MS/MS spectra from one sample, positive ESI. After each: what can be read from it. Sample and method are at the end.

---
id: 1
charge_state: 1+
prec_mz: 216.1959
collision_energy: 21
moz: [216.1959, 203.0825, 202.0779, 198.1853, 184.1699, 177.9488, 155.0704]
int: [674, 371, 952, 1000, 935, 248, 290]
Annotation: Composition C12H26NO2+; not identified further. Confidence 0.98. RT = 0.3 min.
Assigned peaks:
- 216.1959 precursor
- 198.1853 C12H24NO+ loss of H2O
- 184.1699 C11H22NO+ loss of CH4O

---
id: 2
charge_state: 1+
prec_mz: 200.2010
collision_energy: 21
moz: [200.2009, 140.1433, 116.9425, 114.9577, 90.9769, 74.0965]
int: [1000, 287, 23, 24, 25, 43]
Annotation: Composition C12H26NO+; not identified further. Confidence 0.98. RT = 0.4 min.
Assigned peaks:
- 200.2009 precursor
- 140.1433 C9H18N+ loss of C3H8O
- 74.0965 C4H12N+

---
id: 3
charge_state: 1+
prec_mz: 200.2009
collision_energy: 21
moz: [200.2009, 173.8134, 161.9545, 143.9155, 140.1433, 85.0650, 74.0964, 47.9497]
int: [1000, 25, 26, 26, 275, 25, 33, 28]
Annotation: Composition C12H26NO+; not identified further. Confidence 0.96. RT = 0.6 min.
Assigned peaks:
- 200.2009 precursor
- 140.1433 C9H18N+ loss of C3H8O
- 85.0650 C5H9O+
- 74.0964 C4H12N+

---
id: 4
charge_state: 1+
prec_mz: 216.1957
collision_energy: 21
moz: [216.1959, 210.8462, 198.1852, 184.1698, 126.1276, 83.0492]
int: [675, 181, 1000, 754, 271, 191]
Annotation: Composition C12H26NO2+; not identified further. Confidence 0.98. RT = 0.6 min.
Assigned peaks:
- 216.1959 precursor
- 198.1852 C12H24NO+ loss of H2O
- 184.1698 C11H22NO+ loss of CH4O
- 126.1276 C8H16N+ loss of C4H10O2
- 83.0492 C5H7O+

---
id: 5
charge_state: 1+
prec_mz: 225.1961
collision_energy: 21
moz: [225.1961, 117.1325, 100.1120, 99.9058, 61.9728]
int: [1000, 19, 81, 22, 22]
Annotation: Composition C13H25N2O+; not identified further. Confidence 0.92. RT = 0.9 min.
Assigned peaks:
- 225.1961 precursor
- 100.1120 C6H14N+
Ranked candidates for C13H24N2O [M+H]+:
- Dicyclohexylurea, O=C(NC1CCCCC1)NC1CCCCC1, p=0.36
- other, p=0.64

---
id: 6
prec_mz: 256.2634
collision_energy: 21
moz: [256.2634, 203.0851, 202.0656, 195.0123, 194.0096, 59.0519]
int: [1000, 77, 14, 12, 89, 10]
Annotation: Not annotated. RT = 1.2 min

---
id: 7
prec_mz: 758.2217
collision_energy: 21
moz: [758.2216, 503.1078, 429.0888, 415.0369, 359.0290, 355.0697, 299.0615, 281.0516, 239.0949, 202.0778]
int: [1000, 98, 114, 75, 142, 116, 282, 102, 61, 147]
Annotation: Unknown. RT = 1.4 min

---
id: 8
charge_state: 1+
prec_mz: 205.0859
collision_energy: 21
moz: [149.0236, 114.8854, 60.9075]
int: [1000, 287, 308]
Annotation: Composition C12H13O3+; not identified further. Confidence 0.92. RT = 1.4 min.
Assigned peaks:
- 149.0236 C8H5O3+ loss of C4H8

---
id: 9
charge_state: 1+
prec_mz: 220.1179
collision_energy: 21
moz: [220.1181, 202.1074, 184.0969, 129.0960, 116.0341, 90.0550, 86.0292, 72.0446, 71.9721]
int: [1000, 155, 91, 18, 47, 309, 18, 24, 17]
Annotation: Neutral formula C9H17NO5 ([M+H]+); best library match pantothenic acid, SMILES CC(C)(CO)C(O)C(=O)NCCC(=O)O. (Organic oxygen compounds > Organooxygen compounds). RT = 1.7 min.
Assigned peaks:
- 220.1181 precursor
- 202.1074 C9H16NO4+ loss of H2O
- 184.0969 C9H14NO3+ loss of 2 H2O
- 116.0341 C4H6NO3+ from *C(=O)NCCC(=O)O
- 90.0550 C3H8NO2+
- 72.0446 C3H6NO+

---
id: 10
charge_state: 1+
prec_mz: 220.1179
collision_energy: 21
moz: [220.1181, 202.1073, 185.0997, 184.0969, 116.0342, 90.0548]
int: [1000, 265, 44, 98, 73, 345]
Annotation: Best structure, with high confidence: pantothenic acid, CC(C)(CO)C(O)C(=O)NCCC(=O)O (C9H17NO5, [M+H]+). Class: Organooxygen compounds. Confidence 0.91. RT = 1.8 min.
Assigned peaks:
- 220.1181 precursor
- 202.1073 C9H16NO4+ loss of H2O
- 184.0969 C9H14NO3+ loss of 2 H2O
- 116.0342 C4H6NO3+ from *C(=O)NCCC(=O)O
- 90.0548 C3H8NO2+
Ranked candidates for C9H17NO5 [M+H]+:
- pantothenic acid, CC(C)(CO)C(O)C(=O)NCCC(=O)O, p=0.91
- other, p=0.09

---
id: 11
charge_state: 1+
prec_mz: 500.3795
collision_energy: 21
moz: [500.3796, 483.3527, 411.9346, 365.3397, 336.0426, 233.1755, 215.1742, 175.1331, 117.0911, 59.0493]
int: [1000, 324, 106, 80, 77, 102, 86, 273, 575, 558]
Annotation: Best structure, with high confidence: PPG (8), CC(O)COC(C)COC(C)COC(C)COC(C)COC(C)COC(C)COC(C)CO (C24H50O9, [M+NH4]+). Class: Organooxygen compounds. Confidence 0.91. RT = 1.8 min.
Assigned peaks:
- 500.3796 precursor
- 483.3527 C24H51O9+ loss of NH3
- 233.1755 C12H25O4+
- 175.1331 C9H19O3+
- 117.0911 C6H13O2+
- 59.0493 C3H7O+
Ranked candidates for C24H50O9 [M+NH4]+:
- PPG (8), CC(O)COC(C)COC(C)COC(C)COC(C)COC(C)COC(C)COC(C)CO, p=0.91
- other, p=0.09

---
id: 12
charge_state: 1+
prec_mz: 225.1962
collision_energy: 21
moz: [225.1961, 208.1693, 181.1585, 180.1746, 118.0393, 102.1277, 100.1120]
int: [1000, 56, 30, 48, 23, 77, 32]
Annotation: Likely formula C13H24N2O ([M+H]+, ion C13H25N2O+). Confidence 0.74. RT = 1.9 min.
Assigned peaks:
- 225.1961 precursor
- 208.1693 C13H22NO+ loss of NH3
- 181.1585 C12H21O+ loss of CH4N2
- 180.1746 C12H22N+ loss of CH3NO
- 102.1277 C6H16N+
- 100.1120 C6H14N+

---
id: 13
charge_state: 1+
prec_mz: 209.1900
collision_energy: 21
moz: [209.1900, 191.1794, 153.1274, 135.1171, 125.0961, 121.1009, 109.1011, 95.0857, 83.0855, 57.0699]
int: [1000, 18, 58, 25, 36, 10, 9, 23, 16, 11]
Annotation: Composition C14H25O+; not identified further. Confidence 1.00. RT = 2.1 min.
Assigned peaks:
- 209.1900 precursor
- 191.1794 C14H23+ loss of H2O
- 153.1274 C10H17O+ loss of C4H8
- 135.1171 C10H15+ loss of C4H10O
- 125.0961 C8H13O+ loss of C6H12
- 121.1009 C9H13+ loss of C5H12O
- 109.1011 C8H13+
- 95.0857 C7H11+
- 83.0855 C6H11+
- 57.0699 C4H9+

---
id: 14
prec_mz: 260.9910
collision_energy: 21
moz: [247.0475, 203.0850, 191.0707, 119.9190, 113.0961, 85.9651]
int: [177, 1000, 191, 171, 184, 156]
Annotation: Unassigned. RT = 2.2 min

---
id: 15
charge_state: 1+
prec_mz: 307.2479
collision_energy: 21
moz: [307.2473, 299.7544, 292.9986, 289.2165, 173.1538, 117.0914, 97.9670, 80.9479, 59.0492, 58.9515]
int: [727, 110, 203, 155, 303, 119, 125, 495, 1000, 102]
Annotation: Likely formula C16H34O5 ([M+H]+, ion C16H35O5+). Class: Organooxygen compounds. Confidence 0.94. RT = 2.3 min.
Assigned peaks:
- 307.2473 precursor
- 173.1538 C10H21O2+
- 117.0914 C6H13O2+
- 59.0492 C3H7O+
Ranked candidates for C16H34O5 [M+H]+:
- 3-[3-[3-(3-butoxypropoxy)propoxy]propoxy]propan-1-ol, CCCCOCCCOCCCOCCCOCCCO, p=0.34
- CCCCOCC(C)OCC(C)OCC(C)OCC(C)O, p=0.25
- 2-[2-[2-(2-butoxypropoxy)propoxy]propoxy]propan-1-ol, CCCCOC(C)COC(C)COC(C)COC(C)CO, p=0.06
- other, p=0.35

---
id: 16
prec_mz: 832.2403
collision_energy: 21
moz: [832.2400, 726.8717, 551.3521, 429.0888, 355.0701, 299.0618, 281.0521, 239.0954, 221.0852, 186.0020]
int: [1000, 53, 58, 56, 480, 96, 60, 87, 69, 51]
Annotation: Unassigned. RT = 2.4 min

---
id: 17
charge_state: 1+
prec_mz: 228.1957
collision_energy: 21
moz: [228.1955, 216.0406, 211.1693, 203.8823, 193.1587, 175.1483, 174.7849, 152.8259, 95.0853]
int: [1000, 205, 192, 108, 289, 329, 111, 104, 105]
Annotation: Composition C13H26NO2+; not identified further. Confidence 0.96. RT = 2.5 min.
Assigned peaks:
- 228.1955 precursor
- 211.1693 C13H23O2+ loss of NH3
- 193.1587 C13H21O+ loss of H2O + NH3
- 175.1483 C13H19+ loss of 2 H2O + NH3
- 95.0853 C7H11+

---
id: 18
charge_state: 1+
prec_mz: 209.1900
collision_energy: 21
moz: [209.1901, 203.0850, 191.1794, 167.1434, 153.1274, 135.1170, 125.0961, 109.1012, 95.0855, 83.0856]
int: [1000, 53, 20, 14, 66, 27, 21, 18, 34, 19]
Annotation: Likely formula C14H24O ([M+H]+, ion C14H25O+). Confidence 0.96. RT = 2.6 min.
Assigned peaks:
- 209.1901 precursor
- 191.1794 C14H23+ loss of H2O
- 167.1434 C11H19O+ loss of C3H6
- 153.1274 C10H17O+ loss of C4H8
- 135.1170 C10H15+ loss of C4H10O
- 125.0961 C8H13O+ loss of C6H12
- 109.1012 C8H13+
- 95.0855 C7H11+
- 83.0856 C6H11+
Ranked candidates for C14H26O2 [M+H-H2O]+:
- 2,4,7,9-Tetramethyl-5-decyne-4,7-diol, CC(C)CC(C)(O)C#CC(C)(O)CC(C)C, p=0.11
- other, p=0.89

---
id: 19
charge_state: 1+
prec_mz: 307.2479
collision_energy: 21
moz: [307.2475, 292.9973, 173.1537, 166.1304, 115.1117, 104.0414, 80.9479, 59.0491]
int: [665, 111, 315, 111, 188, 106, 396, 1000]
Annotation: Likely formula C16H34O5 ([M+H]+, ion C16H35O5+). Class: Organooxygen compounds. Confidence 0.96. RT = 2.6 min.
Assigned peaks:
- 307.2475 precursor
- 173.1537 C10H21O2+
- 115.1117 C7H15O+
- 59.0491 C3H7O+
Ranked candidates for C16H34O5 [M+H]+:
- 3-[3-[3-(3-butoxypropoxy)propoxy]propoxy]propan-1-ol, CCCCOCCCOCCCOCCCOCCCO, p=0.34
- CCCCOCC(C)OCC(C)OCC(C)OCC(C)O, p=0.25
- 2-[2-[2-(2-butoxypropoxy)propoxy]propoxy]propan-1-ol, CCCCOC(C)COC(C)COC(C)COC(C)CO, p=0.06
- other, p=0.35

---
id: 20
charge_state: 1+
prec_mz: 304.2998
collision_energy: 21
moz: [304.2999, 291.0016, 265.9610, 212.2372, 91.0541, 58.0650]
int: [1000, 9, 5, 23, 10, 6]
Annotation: Composition C21H38N+; not identified further. Class: Benzene and substituted derivatives. Confidence 1.00. RT = 2.7 min.
Assigned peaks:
- 304.2999 precursor
- 212.2372 C14H30N+ loss of C7H8
- 91.0541 C7H7+
- 58.0650 C3H8N+

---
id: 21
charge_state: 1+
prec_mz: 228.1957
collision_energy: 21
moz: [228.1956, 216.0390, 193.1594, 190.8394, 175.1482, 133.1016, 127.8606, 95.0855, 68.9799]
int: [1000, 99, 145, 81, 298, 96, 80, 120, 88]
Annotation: Composition C13H26NO2+; not identified further. Confidence 0.95. RT = 2.8 min.
Assigned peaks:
- 228.1956 precursor
- 193.1594 C13H21O+ loss of H2O + NH3
- 175.1482 C13H19+ loss of 2 H2O + NH3
- 133.1016 C10H13+ loss of C3H13NO2
- 95.0855 C7H11+
Ranked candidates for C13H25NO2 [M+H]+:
- 7-oxotridecanamide, CCCCCCC(=O)CCCCCC(N)=O, p=0.10
- other, p=0.90

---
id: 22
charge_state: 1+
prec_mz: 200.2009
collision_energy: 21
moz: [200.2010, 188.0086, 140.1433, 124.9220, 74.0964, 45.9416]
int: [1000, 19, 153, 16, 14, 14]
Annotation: Composition C12H26NO+; not identified further. Confidence 1.00. RT = 2.8 min.
Assigned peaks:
- 200.2010 precursor
- 140.1433 C9H18N+ loss of C3H8O
- 74.0964 C4H12N+

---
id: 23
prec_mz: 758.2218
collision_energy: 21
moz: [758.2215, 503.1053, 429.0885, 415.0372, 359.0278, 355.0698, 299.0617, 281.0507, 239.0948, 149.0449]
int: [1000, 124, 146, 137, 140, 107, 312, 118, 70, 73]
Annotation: Unknown. RT = 2.8 min

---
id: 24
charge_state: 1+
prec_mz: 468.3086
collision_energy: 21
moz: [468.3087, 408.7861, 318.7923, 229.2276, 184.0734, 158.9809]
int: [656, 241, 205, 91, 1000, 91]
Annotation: Composition C22H47NO7P+; not identified further. Class: Glycerophospholipids. Confidence 0.92. RT = 2.9 min.
Assigned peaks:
- 468.3087 precursor
- 184.0734 C5H15NO4P+

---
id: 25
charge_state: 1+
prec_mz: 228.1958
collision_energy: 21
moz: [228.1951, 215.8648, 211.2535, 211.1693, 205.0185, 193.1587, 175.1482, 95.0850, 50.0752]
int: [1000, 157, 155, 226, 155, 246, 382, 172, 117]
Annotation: Composition C13H26NO2+; not identified further. Confidence 0.96. RT = 2.9 min.
Assigned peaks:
- 228.1951 precursor
- 211.1693 C13H23O2+ loss of NH3
- 193.1587 C13H21O+ loss of H2O + NH3
- 175.1482 C13H19+ loss of 2 H2O + NH3
- 95.0850 C7H11+

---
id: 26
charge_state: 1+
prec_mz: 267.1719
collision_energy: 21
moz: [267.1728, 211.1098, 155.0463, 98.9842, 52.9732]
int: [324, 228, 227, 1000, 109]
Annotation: Best structure, with high confidence: Tributyl phosphate, CCCCOP(=O)(OCCCC)OCCCC (C12H27O4P, [M+H]+). Class: Organic phosphoric acids and derivatives. Confidence 0.92. RT = 3.0 min.
Assigned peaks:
- 267.1728 precursor
- 211.1098 C8H20O4P+ from *OP(=O)(OCCCC)OCCCC
- 155.0463 C4H12O4P+
- 98.9842 H4O4P+
Ranked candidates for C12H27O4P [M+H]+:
- Tributyl phosphate, CCCCOP(=O)(OCCCC)OCCCC, p=0.92
- other, p=0.08

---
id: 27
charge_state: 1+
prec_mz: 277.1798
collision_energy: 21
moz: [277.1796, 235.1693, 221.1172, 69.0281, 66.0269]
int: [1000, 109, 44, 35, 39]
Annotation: Composition C17H25O3+; not identified further. Confidence 0.96. RT = 3.1 min.
Assigned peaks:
- 277.1796 precursor
- 235.1693 C15H23O2+ loss of C2H2O
- 221.1172 C13H17O3+ loss of C4H8

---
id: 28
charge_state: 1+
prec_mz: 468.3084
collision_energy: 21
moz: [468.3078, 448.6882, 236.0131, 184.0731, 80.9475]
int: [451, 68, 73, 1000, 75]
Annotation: Composition C22H47NO7P+; not identified further. Class: Glycerophospholipids. Confidence 1.00. RT = 3.1 min.
Assigned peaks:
- 468.3078 precursor
- 184.0731 C5H15NO4P+

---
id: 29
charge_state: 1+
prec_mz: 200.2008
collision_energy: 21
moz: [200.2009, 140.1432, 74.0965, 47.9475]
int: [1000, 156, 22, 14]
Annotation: Composition C12H26NO+; not identified further. Confidence 1.00. RT = 3.1 min.
Assigned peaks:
- 200.2009 precursor
- 140.1432 C9H18N+ loss of C3H8O
- 74.0965 C4H12N+

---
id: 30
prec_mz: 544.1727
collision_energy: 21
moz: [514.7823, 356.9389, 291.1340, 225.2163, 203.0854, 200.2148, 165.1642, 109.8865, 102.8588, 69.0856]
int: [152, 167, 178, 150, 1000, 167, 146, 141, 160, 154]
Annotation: No confident match or formula. RT = 3.2 min

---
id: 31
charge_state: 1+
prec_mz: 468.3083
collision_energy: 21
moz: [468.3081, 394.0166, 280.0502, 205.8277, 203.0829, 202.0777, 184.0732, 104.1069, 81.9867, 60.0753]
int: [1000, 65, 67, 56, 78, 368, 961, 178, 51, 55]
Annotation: Lipid: LPC 14:0 (C22H46NO7P, [M+H]+). RT = 3.2 min.
Assigned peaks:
- 468.3081 precursor
- 184.0732 C5H15NO4P+
- 104.1069 C5H14NO+

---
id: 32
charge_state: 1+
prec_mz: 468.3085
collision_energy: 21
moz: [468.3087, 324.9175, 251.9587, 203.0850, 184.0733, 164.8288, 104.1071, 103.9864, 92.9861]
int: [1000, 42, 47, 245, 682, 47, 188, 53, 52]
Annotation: lysophosphatidylcholine; LPC 14:0; C22H46NO7P; [M+H]+. RT = 3.4 min.
Assigned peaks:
- 468.3087 precursor
- 184.0733 C5H15NO4P+
- 104.1071 C5H14NO+

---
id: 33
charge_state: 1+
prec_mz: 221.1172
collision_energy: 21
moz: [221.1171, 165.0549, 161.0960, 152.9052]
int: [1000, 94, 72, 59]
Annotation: Composition C13H17O3+; not identified further. Confidence 0.98. RT = 3.4 min.
Assigned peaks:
- 221.1171 precursor
- 165.0549 C9H9O3+ loss of C4H8
- 161.0960 C11H13O+ loss of C2H4O2

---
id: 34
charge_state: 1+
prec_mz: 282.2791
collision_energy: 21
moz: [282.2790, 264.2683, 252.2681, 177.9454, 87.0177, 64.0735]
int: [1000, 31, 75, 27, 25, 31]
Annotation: Composition C18H36NO+; not identified further. Confidence 1.00. RT = 3.5 min.
Assigned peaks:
- 282.2790 precursor
- 264.2683 C18H34N+ loss of H2O
- 252.2681 C17H34N+ loss of CH2O

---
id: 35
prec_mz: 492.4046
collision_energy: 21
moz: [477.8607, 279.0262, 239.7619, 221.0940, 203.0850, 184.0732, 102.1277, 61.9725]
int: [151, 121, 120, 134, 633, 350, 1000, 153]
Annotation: No confident match or formula. RT = 3.5 min

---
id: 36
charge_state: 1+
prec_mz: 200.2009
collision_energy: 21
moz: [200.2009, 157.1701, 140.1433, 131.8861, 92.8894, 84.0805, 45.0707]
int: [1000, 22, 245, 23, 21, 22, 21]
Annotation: Likely formula C12H25NO ([M+H]+, ion C12H26NO+). Confidence 0.93. RT = 3.6 min.
Assigned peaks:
- 200.2009 precursor
- 140.1433 C9H18N+ loss of C3H8O
- 84.0805 C5H10N+
- 45.0707 C3H9+

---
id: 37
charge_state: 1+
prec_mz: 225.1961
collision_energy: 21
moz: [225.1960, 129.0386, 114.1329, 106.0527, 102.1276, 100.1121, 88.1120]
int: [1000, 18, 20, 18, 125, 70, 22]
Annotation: Best structure, with high confidence: Dicyclohexylurea, O=C(NC1CCCCC1)NC1CCCCC1 (C13H24N2O, [M+H]+). Class: Organic carbonic acids and derivatives. Confidence 0.90. RT = 3.6 min.
Assigned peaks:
- 225.1960 precursor
- 102.1276 C6H16N+
- 100.1121 C6H14N+ from *NC1CCCCC1
- 88.1120 C5H14N+
Ranked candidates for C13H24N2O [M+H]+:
- Dicyclohexylurea, O=C(NC1CCCCC1)NC1CCCCC1, p=0.90
- other, p=0.10

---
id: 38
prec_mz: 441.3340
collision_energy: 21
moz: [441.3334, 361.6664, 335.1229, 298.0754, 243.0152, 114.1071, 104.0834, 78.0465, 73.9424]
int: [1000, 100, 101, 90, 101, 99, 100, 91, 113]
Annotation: Unassigned. RT = 3.6 min

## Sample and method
Organism: Homo sapiens; human cytomegalovirus
MS platform: Thermo Orbitrap Exploris 240
Study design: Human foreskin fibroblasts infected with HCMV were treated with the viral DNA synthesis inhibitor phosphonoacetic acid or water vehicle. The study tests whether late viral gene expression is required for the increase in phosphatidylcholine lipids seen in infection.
Material: cultured primary fibroblast cells
Strain: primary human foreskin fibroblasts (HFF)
Treatment: HCMV infection with vehicle (water)
Time: 72 hours post infection
Method: positive mode, reversed phase C18
Dataset: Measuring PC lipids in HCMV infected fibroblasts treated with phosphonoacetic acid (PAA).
